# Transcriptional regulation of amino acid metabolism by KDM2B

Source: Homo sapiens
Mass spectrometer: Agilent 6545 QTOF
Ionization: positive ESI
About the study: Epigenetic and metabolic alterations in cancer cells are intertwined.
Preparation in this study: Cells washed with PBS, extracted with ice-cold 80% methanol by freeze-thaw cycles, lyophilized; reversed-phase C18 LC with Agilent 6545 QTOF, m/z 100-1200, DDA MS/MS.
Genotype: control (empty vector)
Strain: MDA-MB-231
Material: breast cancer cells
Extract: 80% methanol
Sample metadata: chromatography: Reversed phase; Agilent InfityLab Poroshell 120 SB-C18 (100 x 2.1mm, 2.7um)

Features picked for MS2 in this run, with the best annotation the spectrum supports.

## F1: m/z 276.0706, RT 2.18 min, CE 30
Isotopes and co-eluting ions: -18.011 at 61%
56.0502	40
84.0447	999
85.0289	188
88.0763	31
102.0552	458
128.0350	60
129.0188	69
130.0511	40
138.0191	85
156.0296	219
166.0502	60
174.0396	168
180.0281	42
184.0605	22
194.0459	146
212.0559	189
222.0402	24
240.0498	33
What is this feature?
Composition C10H14NO8+; not identified further. Likely class: Carboxylic acids and derivatives. (p = 1.00).
Peaks: 212.0559: C9H10NO5+ loss of CH2O2 + H2O; 194.0459: C9H8NO4+ loss of CH6O4; 174.0396: C6H8NO5+ loss of C4H6O3; 166.0502: C8H8NO3+ loss of C2H6O5; 156.0296: C6H6NO4+ loss of C4H8O4; 138.0191: C6H4NO3+ loss of C4H10O5; 129.0188: C5H5O4+ loss of C5H9NO4; 128.0350: C5H6NO3+ loss of C5H8O5; 102.0552: C4H8NO2+ loss of C6H6O6; 85.0289: C4H5O2+ loss of C6H9NO6; 84.0447: C4H6NO+ loss of C6H8O7; 56.0502: C3H6N+

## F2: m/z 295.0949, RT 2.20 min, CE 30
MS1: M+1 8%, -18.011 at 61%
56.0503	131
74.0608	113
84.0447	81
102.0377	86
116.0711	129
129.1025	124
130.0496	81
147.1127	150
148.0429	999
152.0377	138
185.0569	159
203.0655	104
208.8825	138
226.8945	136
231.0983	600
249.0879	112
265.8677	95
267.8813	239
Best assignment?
Ion C10H19N2O6S+, likely [M+H]+ of C10H18N2O6S; structure open. Likely class: Carboxylic acids and derivatives. (p = 0.90).
Peaks: 231.0983: C9H15N2O5+ loss of CH4OS; 185.0569: C7H9N2O4+ loss of C3H10O2S; 152.0377: C4H10NO3S+ loss of C6H9NO3; 148.0429: C5H10NO2S+ loss of C5H9NO4; 147.1127: C6H15N2O2+ loss of C4H4O4S; 130.0496: C5H8NO3+ loss of C5H11NO3S; 129.1025: C6H13N2O+ loss of C4H6O5S; 116.0711: C5H10NO2+ loss of C5H9NO4S; 102.0377: C4H8NS+ loss of C6H11NO6; 84.0447: C4H6NO+; 74.0608: C3H8NO+; 56.0503: C3H6N+

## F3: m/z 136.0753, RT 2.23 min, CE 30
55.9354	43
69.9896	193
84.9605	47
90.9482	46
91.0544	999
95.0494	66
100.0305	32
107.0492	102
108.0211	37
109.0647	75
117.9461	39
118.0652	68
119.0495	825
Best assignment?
Composition C8H10NO+; not identified further. Possibly formed in the source. (p = 1.00).
Peaks: 119.0495: C8H7O+ loss of NH3; 118.0652: C8H8N+ loss of H2O; 109.0647: C7H9O+ loss of HCN; 107.0492: C7H7O+ loss of CH3N; 95.0494: C6H7O+ loss of C2H3N; 91.0544: C7H7+ loss of CH3NO

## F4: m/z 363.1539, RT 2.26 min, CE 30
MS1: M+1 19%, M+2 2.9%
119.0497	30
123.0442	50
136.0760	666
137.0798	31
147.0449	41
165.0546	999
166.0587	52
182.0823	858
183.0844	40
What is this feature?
Composition C18H23N2O6+; not identified further. Likely class: Carboxylic acids and derivatives. (p = 1.00).
Peaks: 182.0823: C9H12NO3+ loss of C9H11NO3; 165.0546: C9H9O3+ loss of C9H14N2O3; 147.0449: C9H7O2+; 136.0760: C8H10NO+; 123.0442: C7H7O2+

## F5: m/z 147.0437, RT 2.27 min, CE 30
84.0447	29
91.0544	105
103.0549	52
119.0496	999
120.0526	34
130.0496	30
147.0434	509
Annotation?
Composition C9H7O2+; not identified further. Possibly formed in the source. (p = 1.00).
Peaks: 147.0434: C9H7O2+ (precursor); 119.0496: C8H7O+ loss of CO; 103.0549: C8H7+ loss of CO2; 91.0544: C7H7+ loss of C2O2

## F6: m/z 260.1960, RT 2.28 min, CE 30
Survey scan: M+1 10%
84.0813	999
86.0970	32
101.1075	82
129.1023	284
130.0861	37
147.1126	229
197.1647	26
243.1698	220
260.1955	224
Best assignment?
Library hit: H-Lys-Leu-OH; C12H25N3O3; [M+H]+; CC(C)CC(NC(=O)C(N)CCCCN)C(=O)O. The isomer Lysyl-Isoleucine (CCC(C)C(NC(=O)C(N)CCCCN)C(=O)O) fits about as well. Compound class: Organic acids and derivatives > Carboxylic acids and derivatives.
Peaks: 260.1955: C12H26N3O3+ (precursor); 197.1647: C11H21N2O+ loss of CH5NO2; 147.1126: C6H15N2O2+ loss of C6H11NO; 130.0861: C6H12NO2+ loss of C6H14N2O; 129.1023: C6H13N2O+ loss of C6H13NO2; 101.1075: C5H13N2+ loss of C7H13NO3; 86.0970: C5H12N+ loss of C7H14N2O3; 84.0813: C5H10N+ loss of C7H16N2O3

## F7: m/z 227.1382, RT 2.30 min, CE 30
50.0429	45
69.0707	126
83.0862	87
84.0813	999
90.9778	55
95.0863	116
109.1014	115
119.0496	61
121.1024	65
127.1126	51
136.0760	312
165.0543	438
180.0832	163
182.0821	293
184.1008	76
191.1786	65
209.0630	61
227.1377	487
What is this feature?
Ion C11H19N2O3+, likely [M+H]+ of C11H18N2O3; structure open. Likely class: Carboxylic acids and derivatives. (p = 0.94).
Peaks: 227.1377: C11H19N2O3+ (precursor); 182.0821: C9H12NO3+ loss of C2H7N; 136.0760: C8H10NO+ loss of C3H9NO2; 127.1126: C8H15O+ loss of C3H4N2O2; 121.1024: C9H13+ loss of C2H6N2O3; 119.0496: C8H7O+ loss of C3H12N2O2; 109.1014: C8H13+ loss of C3H6N2O3; 95.0863: C7H11+ loss of C4H8N2O3; 84.0813: C5H10N+ loss of C6H9NO3; 83.0862: C6H11+ loss of C5H8N2O3; 69.0707: C5H9+ loss of C6H10N2O3

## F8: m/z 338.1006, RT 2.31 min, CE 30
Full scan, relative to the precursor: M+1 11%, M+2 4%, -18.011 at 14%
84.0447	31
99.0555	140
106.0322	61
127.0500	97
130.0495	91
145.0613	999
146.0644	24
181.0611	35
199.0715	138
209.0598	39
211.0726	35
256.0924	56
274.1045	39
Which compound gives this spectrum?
Ion C11H20N3O7S+, likely [M+H]+ of C11H19N3O7S; structure open. Likely class: Carboxylic acids and derivatives. (p = 1.00).
Peaks: 199.0715: C8H11N2O4+ loss of C3H9NO3S; 145.0613: C5H9N2O3+ loss of C6H11NO4S; 130.0495: C5H8NO3+; 127.0500: C5H7N2O2+; 106.0322: C3H8NOS+; 99.0555: C4H7N2O+

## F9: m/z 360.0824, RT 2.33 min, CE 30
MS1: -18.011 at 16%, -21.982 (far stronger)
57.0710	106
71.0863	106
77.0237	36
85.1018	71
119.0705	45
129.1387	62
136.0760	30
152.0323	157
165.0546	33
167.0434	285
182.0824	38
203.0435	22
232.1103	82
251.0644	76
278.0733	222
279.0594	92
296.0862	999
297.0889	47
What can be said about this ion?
Ion C11H19N3NaO7S+, likely [M+Na]+ of C11H19N3O7S; structure open. Likely class: Carboxylic acids and derivatives. (p = 0.92).
Structure candidates for C11H19N3O7S [M+Na]+, most likely first: 0.16 CS(=O)CC(NC(=O)CCC(N)C(=O)O)C(=O)NCC(=O)O; 0.84 something else
Peaks: 296.0862: C10H15N3NaO6+ loss of CH4OS; 251.0644: C9H12N2NaO5+ loss of C2H7NO2S; 167.0434: C5H8N2NaO3+ loss of C6H11NO4S; 152.0323: C5H7NNaO3+; 129.1387: C7H17N2+; 119.0705: C5H11O3+; 85.1018: C6H13+; 71.0863: C5H11+; 57.0710: C4H9+

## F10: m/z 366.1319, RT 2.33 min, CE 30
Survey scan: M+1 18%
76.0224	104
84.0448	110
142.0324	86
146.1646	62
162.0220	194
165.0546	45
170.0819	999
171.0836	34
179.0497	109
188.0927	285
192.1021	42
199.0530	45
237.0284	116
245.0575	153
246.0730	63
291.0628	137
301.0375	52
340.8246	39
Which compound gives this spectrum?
Level 3: C13H23N3O7S | [M+H]+ | CC(O)CNC(CCC(=O)NC(CS)C(=O)NCC(=O)O)C(=O)O or isomer The spectrum does not separate it from CC(CO)NC(CCC(=O)NC(CS)C(=O)NCC(=O)O)C(=O)O.
Peaks: 188.0927: C8H14NO4+ loss of C5H10N2O3S; 170.0819: C8H12NO3+ loss of C5H12N2O4S; 162.0220: C5H8NO3S+; 142.0324: C6H8NOS+; 84.0448: C4H6NO+; 76.0224: C2H6NS+

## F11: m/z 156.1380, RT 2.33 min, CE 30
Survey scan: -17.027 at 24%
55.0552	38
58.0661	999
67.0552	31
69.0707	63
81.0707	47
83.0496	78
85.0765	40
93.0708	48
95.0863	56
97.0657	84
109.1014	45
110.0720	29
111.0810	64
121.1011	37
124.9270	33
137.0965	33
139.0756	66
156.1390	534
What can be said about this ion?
Composition C9H18NO+; not identified further. (p = 1.00).
Structure candidates for C9H17NO [M+H]+, most likely first: 0.36 Triacetonamine, CC1(C)CC(=O)CC(C)(C)N1; 0.64 something else
Peaks: 156.1390: C9H18NO+ (precursor); 111.0810: C7H11O+ loss of C2H7N; 109.1014: C8H13+ loss of CH5NO; 97.0657: C6H9O+ loss of C3H9N; 95.0863: C7H11+ loss of C2H7NO; 93.0708: C7H9+ loss of C2H9NO; 83.0496: C5H7O+ loss of C4H11N; 81.0707: C6H9+ loss of C3H9NO; 69.0707: C5H9+ loss of C4H9NO; 58.0661: C3H8N+ loss of C6H10O

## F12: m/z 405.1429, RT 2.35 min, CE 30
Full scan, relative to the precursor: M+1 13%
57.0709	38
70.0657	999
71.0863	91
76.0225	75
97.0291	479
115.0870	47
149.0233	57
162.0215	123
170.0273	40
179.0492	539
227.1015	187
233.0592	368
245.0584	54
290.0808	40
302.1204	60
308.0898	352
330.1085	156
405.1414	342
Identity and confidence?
Ion C15H25N4O7S+, likely [M+H]+ of C15H24N4O7S; structure open. Likely class: Carboxylic acids and derivatives. (p = 0.97).
Structure candidates for C15H24N4O7S [M+H]+, most likely first: 0.22 O=C(O)CNC(=O)C(CS)NC(=O)CCC(NC(=O)C1CCCN1)C(=O)O (in silico); 0.78 something else
Peaks: 405.1414: C15H25N4O7S+ (precursor); 308.0898: C13H14N3O6+ loss of C2H11NOS; 290.0808: C10H16N3O5S+ loss of C5H9NO2; 233.0592: C8H13N2O4S+ loss of C7H12N2O3; 170.0273: C7H8NO2S+; 149.0233: C8H5O3+; 115.0870: C5H11N2O+; 97.0291: C5H5O2+; 76.0225: C2H6NS+; 71.0863: C5H11+; 70.0657: C4H8N+

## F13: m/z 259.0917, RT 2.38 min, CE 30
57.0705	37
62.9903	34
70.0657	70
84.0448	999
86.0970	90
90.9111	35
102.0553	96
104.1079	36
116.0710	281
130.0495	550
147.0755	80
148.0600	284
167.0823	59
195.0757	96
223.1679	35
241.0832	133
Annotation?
Composition C10H15N2O6+; not identified further. Likely class: Carboxylic acids and derivatives. (p = 1.00).
Peaks: 241.0832: C10H13N2O5+ loss of H2O; 167.0823: C8H11N2O2+ loss of C2H4O4; 130.0495: C5H8NO3+ loss of C5H7NO3; 116.0710: C5H10NO2+ loss of C5H5NO4; 102.0553: C4H8NO2+ loss of C6H7NO4; 86.0970: C5H12N+ loss of C5H3NO6; 84.0448: C4H6NO+ loss of C6H9NO5; 70.0657: C4H8N+ loss of C6H7NO6

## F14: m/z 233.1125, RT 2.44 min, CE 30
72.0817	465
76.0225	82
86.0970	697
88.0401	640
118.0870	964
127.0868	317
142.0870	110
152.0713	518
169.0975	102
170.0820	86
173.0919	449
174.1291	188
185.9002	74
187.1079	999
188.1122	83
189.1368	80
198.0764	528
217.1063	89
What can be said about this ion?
Level 3: related to the [M+H]+ ion of aspartylleucine, CC(C)CC(NC(=O)C(N)CC(=O)O)C(=O)O, with -CH2 (-14.0157 Da). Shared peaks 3, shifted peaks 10. Ion C9H17N2O5+, neutral C9H16N2O5. The link is tentative.
Peaks: 198.0764: C9H12NO4+ loss of H2O + NH3; 187.1079: C8H15N2O3+ loss of CH2O2; 173.0919: C7H13N2O3+ loss of C2H4O2; 170.0820: C8H12NO3+ loss of CH5NO2; 169.0975: C8H13N2O2+ loss of CH2O2 + H2O; 152.0713: C8H10NO2+ loss of CH7NO3; 142.0870: C7H12NO2+ loss of C2H5NO3; 127.0868: C6H11N2O+ loss of C3H6O4; 118.0870: C5H12NO2+ loss of C4H5NO3; 88.0401: C3H6NO2+ loss of C6H11NO3; 86.0970: C5H12N+ loss of C4H5NO5; 72.0817: C4H10N+ loss of C5H7NO5

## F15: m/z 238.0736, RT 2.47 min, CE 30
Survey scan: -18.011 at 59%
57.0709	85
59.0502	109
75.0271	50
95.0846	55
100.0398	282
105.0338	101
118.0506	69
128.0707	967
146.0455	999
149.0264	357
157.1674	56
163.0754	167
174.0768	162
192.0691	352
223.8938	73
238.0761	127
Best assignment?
Ion C8H16NO5S+, likely [M+H]+ of C8H15NO5S; structure open. Likely class: Carboxylic acids and derivatives. (p = 0.96).
Structure candidates for C8H15NO5S [M+H]+, most likely first: 0.12 CC(NC(CC[S+](C)[O-])C(=O)O)C(=O)O (in silico); 0.07 CC(O)C(=O)NC(CCS(C)=O)C(=O)O (in silico); 0.81 something else
Peaks: 238.0761: C8H16NO5S+ (precursor); 192.0691: C7H14NO3S+ loss of CH2O2; 174.0768: C7H12NO4+ loss of CH4OS; 149.0264: C5H9O3S+ loss of C3H7NO2; 146.0455: C5H8NO4+ loss of C3H8OS; 128.0707: C6H10NO2+ loss of C2H6O3S; 118.0506: C4H8NO3+ loss of C4H8O2S; 105.0338: C7H5O+ loss of CH11NO4S; 100.0398: C4H6NO2+ loss of C4H10O3S; 75.0271: C3H7S+ loss of C5H9NO5; 59.0502: C3H7O+ loss of C5H9NO4S; 57.0709: C4H9+ loss of C4H7NO5S

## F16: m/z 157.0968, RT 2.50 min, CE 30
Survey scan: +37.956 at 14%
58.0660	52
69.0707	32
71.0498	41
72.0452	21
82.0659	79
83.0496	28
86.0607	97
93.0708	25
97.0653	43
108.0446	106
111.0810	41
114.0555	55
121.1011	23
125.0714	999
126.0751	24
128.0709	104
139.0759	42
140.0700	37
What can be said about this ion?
Ion C7H13N2O2+, likely [M+H]+ of C7H12N2O2; structure open. (p = 0.84).
Peaks: 128.0709: C6H10NO2+ loss of CH3N; 125.0714: C6H9N2O+ loss of CH4O; 114.0555: C5H8NO2+ loss of C2H5N; 108.0446: C6H6NO+ loss of CH7NO; 97.0653: C6H9O+ loss of CH4N2O; 86.0607: C4H8NO+ loss of C3H5NO; 82.0659: C5H8N+ loss of C2H5NO2; 71.0498: C4H7O+ loss of C3H6N2O; 58.0660: C3H8N+ loss of C4H5NO2

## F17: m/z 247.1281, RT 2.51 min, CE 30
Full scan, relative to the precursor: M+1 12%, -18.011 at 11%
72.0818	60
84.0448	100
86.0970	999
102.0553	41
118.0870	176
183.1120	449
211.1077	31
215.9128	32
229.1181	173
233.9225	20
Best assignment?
Ion C10H19N2O5+, likely [M+H]+ of C10H18N2O5; structure open. Likely class: Carboxylic acids and derivatives. (p = 0.99).
Structure candidates for C10H18N2O5 [M+H]+, most likely first: 0.14 Ile-Asp, CCC(C)C(N)C(=O)NC(CC(=O)O)C(=O)O; 0.12 Leu-Asp, CC(C)CC(N)C(=O)NC(CC(=O)O)C(=O)O; 0.03 Asp-Ile, CCC(C)C(NC(=O)C(N)CC(=O)O)C(=O)O; 0.71 something else
Peaks: 229.1181: C10H17N2O4+ loss of H2O; 118.0870: C5H12NO2+ loss of C5H7NO3; 102.0553: C4H8NO2+ loss of C6H11NO3; 86.0970: C5H12N+ loss of C5H7NO5; 84.0448: C4H6NO+ loss of C6H13NO4; 72.0818: C4H10N+ loss of C6H9NO5

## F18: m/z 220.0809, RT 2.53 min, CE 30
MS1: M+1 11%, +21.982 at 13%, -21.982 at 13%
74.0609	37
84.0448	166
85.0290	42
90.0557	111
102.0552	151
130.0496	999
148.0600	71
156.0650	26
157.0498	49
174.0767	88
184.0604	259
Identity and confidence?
Ion C8H14NO6+, likely [M+H]+ of C8H13NO6; structure open. Likely class: Carboxylic acids and derivatives. (p = 1.00).
Structure candidates for C8H13NO6 [M+H]+, most likely first: 0.49 N-lactoylglutamic acid, CC(O)C(=O)NC(CCC(=O)O)C(=O)O; 0.51 something else
Peaks: 184.0604: C8H10NO4+ loss of 2 H2O; 174.0767: C7H12NO4+ loss of CH2O2; 157.0498: C7H9O4+ loss of CH5NO2; 148.0600: C5H10NO4+ loss of C3H4O2; 130.0496: C5H8NO3+ loss of C3H6O3; 102.0552: C4H8NO2+ loss of C4H6O4; 90.0557: C3H8NO2+ loss of C5H6O4; 85.0290: C4H5O2+ loss of C4H9NO4; 84.0448: C4H6NO+ loss of C4H8O5

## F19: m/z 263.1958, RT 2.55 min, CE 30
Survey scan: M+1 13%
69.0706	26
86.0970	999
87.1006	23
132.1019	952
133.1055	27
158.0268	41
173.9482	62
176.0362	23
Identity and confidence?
Composition C12H27N2O4+; not identified further. Likely class: Carboxylic acids and derivatives. (p = 1.00).
Peaks: 132.1019: C6H14NO2+ loss of C6H13NO2; 86.0970: C5H12N+ loss of C7H15NO4

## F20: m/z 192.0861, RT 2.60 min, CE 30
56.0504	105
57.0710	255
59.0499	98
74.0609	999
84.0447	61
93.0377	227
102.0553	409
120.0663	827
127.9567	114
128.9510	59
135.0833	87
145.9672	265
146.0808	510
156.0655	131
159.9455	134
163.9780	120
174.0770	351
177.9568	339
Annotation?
Ion C7H14NO5+, likely [M+H]+ of C7H13NO5; structure open. Likely class: Carboxylic acids and derivatives. (p = 0.99).
Structure candidates for C7H13NO5 [M+H]+, most likely first: 0.17 N-lactoylthreonine, CC(O)C(=O)NC(C(=O)O)C(C)O; 0.83 something else
Peaks: 174.0770: C7H12NO4+ loss of H2O; 156.0655: C7H10NO3+ loss of 2 H2O; 146.0808: C6H12NO3+ loss of CH2O2; 120.0663: C4H10NO3+ loss of C3H4O2; 102.0553: C4H8NO2+ loss of C3H6O3; 84.0447: C4H6NO+ loss of C3H8O4; 74.0609: C3H8NO+ loss of C4H6O4; 59.0499: C3H7O+ loss of C4H7NO4; 57.0710: C4H9+ loss of C3H5NO5; 56.0504: C3H6N+ loss of C4H8O5

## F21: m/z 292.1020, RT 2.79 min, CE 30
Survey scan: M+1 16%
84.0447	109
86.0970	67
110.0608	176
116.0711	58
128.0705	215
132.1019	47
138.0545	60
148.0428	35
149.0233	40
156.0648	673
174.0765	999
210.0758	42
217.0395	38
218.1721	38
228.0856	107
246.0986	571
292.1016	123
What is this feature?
Ion C11H18NO8+, likely [M+H]+ of C11H17NO8; structure open. Likely class: Carboxylic acids and derivatives. (p = 0.99).
Peaks: 292.1016: C11H18NO8+ (precursor); 246.0986: C10H16NO6+ loss of CH2O2; 174.0765: C7H12NO4+ loss of C4H6O4; 138.0545: C7H8NO2+ loss of C4H10O6; 132.1019: C6H14NO2+ loss of C5H4O6; 128.0705: C6H10NO2+ loss of C5H8O6; 116.0711: C5H10NO2+ loss of C6H8O6; 110.0608: C6H8NO+ loss of C5H10O7; 86.0970: C5H12N+; 84.0447: C4H6NO+

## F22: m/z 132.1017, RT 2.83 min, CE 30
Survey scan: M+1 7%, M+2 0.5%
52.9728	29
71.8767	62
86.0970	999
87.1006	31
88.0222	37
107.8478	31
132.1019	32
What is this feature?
Ion C6H14NO2+, likely [M+H]+ of C6H13NO2; structure open. Likely class: Carboxylic acids and derivatives. (p = 0.98).
Structure candidates for C6H13NO2 [M+H]+, most likely first: 0.10 2-(propylamino)propanoic acid, CCCNC(C)C(=O)O; 0.09 Leucine, CC(C)CC(N)C(=O)O; 0.81 something else
Peaks: 132.1019: C6H14NO2+ (precursor); 86.0970: C5H12N+ loss of CH2O2

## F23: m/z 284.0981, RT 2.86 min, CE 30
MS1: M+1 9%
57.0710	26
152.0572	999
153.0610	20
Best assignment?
Ion C10H14N5O5+, likely [M+H]+ of C10H13N5O5; structure open. (p = 0.74).
Structure candidates for C10H13N5O5 [M+H]+, most likely first: 0.35 Guanosine, Nc1nc2c(ncn2C2OC(CO)C(O)C2O)c(=O)[nH]1; 0.04 Crotonoside, Nc1nc(O)nc2c1ncn2C1OC(CO)C(O)C1O; 0.61 something else
Peaks: 152.0572: C5H6N5O+ loss of C5H8O4

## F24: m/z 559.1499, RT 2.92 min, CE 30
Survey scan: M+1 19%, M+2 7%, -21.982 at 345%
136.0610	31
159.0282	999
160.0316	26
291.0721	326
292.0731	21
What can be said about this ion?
Composition C20H24N8NaO10+; not identified further. Likely class: Purine nucleosides. (p = 0.99).
Structure candidates for C10H12N4O5 [2M+Na]+, most likely first: 0.30 Inosine, O=c1nc[nH]c2c1ncn2C1OC(CO)C(O)C1O; 0.70 something else
Peaks: 159.0282: C5H4N4NaO+

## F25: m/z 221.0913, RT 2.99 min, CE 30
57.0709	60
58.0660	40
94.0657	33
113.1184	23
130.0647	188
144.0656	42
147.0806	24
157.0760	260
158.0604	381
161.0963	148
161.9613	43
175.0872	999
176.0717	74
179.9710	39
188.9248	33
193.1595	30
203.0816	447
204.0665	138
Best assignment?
Ion C11H13N2O3+, likely [M+H]+ of C11H12N2O3; structure open. (p = 0.93).
Structure candidates for C11H12N2O3 [M+H]+, most likely first: 0.45 Oxindolylalanine, NC(CC1C(=O)Nc2ccccc21)C(=O)O; 0.04 O=C(O)C1CC2c3ccccc3NOC2N1; 0.04 2-(3-amino-2-oxo-3,4-dihydro-1H-quinolin-4-yl)acetic acid, NC1C(=O)Nc2ccccc2C1CC(=O)O; 0.03 O=C(O)C1CC2(O)c3ccccc3NC2N1; 0.44 something else
Peaks: 204.0665: C11H10NO3+ loss of NH3; 203.0816: C11H11N2O2+ loss of H2O; 176.0717: C10H10NO2+ loss of CH3NO; 175.0872: C10H11N2O+ loss of CH2O2; 158.0604: C10H8NO+ loss of CH5NO2; 157.0760: C10H9N2+ loss of CH2O2 + H2O; 144.0656: C6H10NO3+ loss of C5H3N; 130.0647: C9H8N+ loss of C2H5NO3; 58.0660: C3H8N+ loss of C8H5NO3; 57.0709: C4H9+ loss of C7H4N2O3

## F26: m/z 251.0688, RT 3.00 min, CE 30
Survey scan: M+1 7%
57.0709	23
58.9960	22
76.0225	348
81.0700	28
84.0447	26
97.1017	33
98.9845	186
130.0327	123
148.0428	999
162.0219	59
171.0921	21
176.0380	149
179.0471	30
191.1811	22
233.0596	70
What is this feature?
Ion C8H15N2O5S+, likely [M+H]+ of C8H14N2O5S; structure open. Likely class: Carboxylic acids and derivatives. (p = 1.00).
Structure candidates for C8H14N2O5S [M+H]+, most likely first: 0.21 CC(O)C(=O)NC(CS)C(=O)NCC(=O)O (in silico); 0.79 something else
Peaks: 233.0596: C8H13N2O4S+ loss of H2O; 176.0380: C6H10NO3S+ loss of C2H5NO2; 162.0219: C5H8NO3S+ loss of C3H7NO2; 148.0428: C5H10NO2S+ loss of C3H5NO3; 130.0327: C5H8NOS+ loss of C3H7NO4; 76.0225: C2H6NS+ loss of C6H9NO5

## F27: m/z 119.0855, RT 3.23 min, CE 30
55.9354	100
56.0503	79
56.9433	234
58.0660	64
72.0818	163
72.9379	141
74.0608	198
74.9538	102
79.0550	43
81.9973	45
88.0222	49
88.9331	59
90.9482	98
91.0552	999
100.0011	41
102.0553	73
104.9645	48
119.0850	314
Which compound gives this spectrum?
Composition C9H11+; not identified further. Possibly formed in the source. (p = 0.95).
Peaks: 119.0850: C9H11+ (precursor); 91.0552: C7H7+ loss of C2H4; 79.0550: C6H7+ loss of C3H4

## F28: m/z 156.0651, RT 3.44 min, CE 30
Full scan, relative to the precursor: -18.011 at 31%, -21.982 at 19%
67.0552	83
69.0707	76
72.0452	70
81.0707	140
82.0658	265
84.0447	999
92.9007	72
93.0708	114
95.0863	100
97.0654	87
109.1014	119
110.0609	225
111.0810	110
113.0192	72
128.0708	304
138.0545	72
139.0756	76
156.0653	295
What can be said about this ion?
Composition C7H10NO3+; not identified further. (p = 0.99).
Peaks: 156.0653: C7H10NO3+ (precursor); 138.0545: C7H8NO2+ loss of H2O; 128.0708: C6H10NO2+ loss of CO; 110.0609: C6H8NO+ loss of CH2O2; 97.0654: C6H9O+ loss of CHNO2; 84.0447: C4H6NO+ loss of C3H4O2; 82.0658: C5H8N+ loss of C2H2O3; 81.0707: C6H9+ loss of CHNO3; 72.0452: C3H6NO+ loss of C4H4O2; 69.0707: C5H9+ loss of C2HNO3; 67.0552: C5H7+ loss of C2H3NO3

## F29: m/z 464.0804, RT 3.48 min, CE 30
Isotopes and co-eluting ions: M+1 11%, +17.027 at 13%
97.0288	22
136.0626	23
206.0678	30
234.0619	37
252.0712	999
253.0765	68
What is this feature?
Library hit: 2-[[9-[(2S,3S,4R,5R)-3,4-dihydroxy-5-(phosphonooxymethyl)oxolan-2-yl]purin-6-yl]amino]butanedioic acid; C14H18N5O11P; [M+H]+; O=C(O)CC(Nc1ncnc2c1ncn2C1OC(COP(=O)(O)O)C(O)C1O)C(=O)O. Belongs to Nucleosides, nucleotides, and analogues > Purine nucleotides.
Peaks: 234.0619: C8H12NO7+; 206.0678: C8H8N5O2+; 136.0626: C5H6N5+ protonated adenine; 97.0288: C5H5O2+
